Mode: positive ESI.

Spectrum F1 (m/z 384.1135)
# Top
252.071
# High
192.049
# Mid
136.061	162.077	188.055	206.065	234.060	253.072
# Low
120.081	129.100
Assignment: Formula C14H17N5O8, ion [M+H]+. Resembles S-N6-succinyladenosine (O=C(O)CC(Nc1ncnc2c1ncn2C1OC(CO)C(O)C1O)C(=O)O) but not peak for peak; possibly an isomer. It comes off at 39 s.
Peaks:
- 252.071 C9H10N5O4+

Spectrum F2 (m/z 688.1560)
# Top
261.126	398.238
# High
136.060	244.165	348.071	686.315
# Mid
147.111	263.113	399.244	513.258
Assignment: 3'-Dephosphocoenzyme A, CC(C)(COP(=O)(O)OP(=O)(O)OCC1OC(n2cnc3c(N)ncnc32)C(O)C1O)C(O)C(=O)NCCC(=O)NCCS; C21H35N7O13P2S, [M+H]+. No standard was run. It comes off at 95 s.
Ranked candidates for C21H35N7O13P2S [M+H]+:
- 3'-Dephosphocoenzyme A, CC(C)(COP(=O)(O)OP(=O)(O)OCC1OC(n2cnc3c(N)ncnc32)C(O)C1O)C(O)C(=O)NCCC(=O)NCCS (1.00)
- not listed (0.00)

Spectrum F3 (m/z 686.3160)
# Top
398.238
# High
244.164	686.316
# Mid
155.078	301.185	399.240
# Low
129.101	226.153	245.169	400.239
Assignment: Likely formula C29H47N7O10S ([M+H]+, ion C29H48N7O10S+). Likely class: Polypeptides. It comes off at 140 s.
Ranked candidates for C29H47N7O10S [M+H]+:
- CSCCC(NC(C)=O)C(=O)NC(CC(=O)O)C(=O)N1CCCC1C(=O)NCC(=O)N1CCCC1C(=O)NC(CCCCN)C(=O)O (in silico) (0.21)
- not listed (0.79)
Peaks:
- 226.153 C11H20N3O2+
- 244.164 C11H22N3O3+
- 301.185 C13H25N4O4+
- 686.316 precursor

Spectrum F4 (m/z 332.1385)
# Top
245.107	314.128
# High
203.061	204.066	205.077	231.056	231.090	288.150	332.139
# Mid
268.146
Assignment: Likely formula C17H18FN3O3 ([M+H]+, ion C17H19FN3O3+). It comes off at 180 s.
Peaks:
- 204.066 C11H10NO3+
- 231.056 C12H8FN2O2+
- 288.150 C16H19FN3O+ (loss of CO2)
- 314.128 C17H17FN3O2+ (loss of H2O)
- 332.139 precursor

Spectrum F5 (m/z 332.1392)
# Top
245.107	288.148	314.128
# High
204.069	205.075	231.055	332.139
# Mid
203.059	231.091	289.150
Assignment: Likely formula C17H18FN3O3 ([M+H]+, ion C17H19FN3O3+). It comes off at 188 s.
Peaks:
- 231.055 C12H8FN2O2+
- 288.148 C16H19FN3O+ (loss of CO2)
- 314.128 C17H17FN3O2+ (loss of H2O)
- 332.139 precursor

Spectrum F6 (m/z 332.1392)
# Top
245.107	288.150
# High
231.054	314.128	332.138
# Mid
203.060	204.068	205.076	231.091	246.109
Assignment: Likely formula C17H18FN3O3 ([M+H]+, ion C17H19FN3O3+). Likely class: Quinolines and derivatives. It comes off at 190 s.
Peaks:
- 231.054 C12H8FN2O2+
- 288.150 C16H19FN3O+ (loss of CO2)
- 314.128 C17H17FN3O2+ (loss of H2O)
- 332.138 precursor

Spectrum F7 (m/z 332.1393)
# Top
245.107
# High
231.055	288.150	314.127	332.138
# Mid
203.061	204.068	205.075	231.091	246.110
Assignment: Likely formula C17H18FN3O3 ([M+H]+, ion C17H19FN3O3+). It comes off at 193 s.
Peaks:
- 231.055 C12H8FN2O2+
- 288.150 C16H19FN3O+ (loss of CO2)
- 314.127 C17H17FN3O2+ (loss of H2O)
- 332.138 precursor

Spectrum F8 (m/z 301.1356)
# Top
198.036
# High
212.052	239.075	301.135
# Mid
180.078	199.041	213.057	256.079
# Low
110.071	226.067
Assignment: Likely formula C17H20N2OS ([M+H]+, ion C17H21N2OS+). It comes off at 221 s.
Ranked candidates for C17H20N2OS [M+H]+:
- Promethazine sulfoxide, CC(CN1c2ccccc2S(=O)c2ccccc21)N(C)C (0.45)
- promazine sulfoxide, CN(C)CCCN1c2ccccc2S(=O)c2ccccc21 (0.18)
- CN(C)CCC[N+]1([O-])c2ccccc2Sc2ccccc21 (0.05)
- not listed (0.32)
Peaks:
- 180.078 C13H10N+
- 198.036 C12H8NS+
- 212.052 C13H10NS+ (loss of C4H11NO)
- 226.067 C14H12NS+ (loss of C3H9NO)
- 256.079 C15H14NOS+ (loss of C2H7N)
- 301.135 precursor

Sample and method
Source: Homo sapiens
MS platform: maXis
Preparation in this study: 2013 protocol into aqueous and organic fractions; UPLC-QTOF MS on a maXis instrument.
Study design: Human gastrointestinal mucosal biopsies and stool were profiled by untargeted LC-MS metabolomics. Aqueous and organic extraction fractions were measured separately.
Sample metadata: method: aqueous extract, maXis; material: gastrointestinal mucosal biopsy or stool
Study: Human dataset
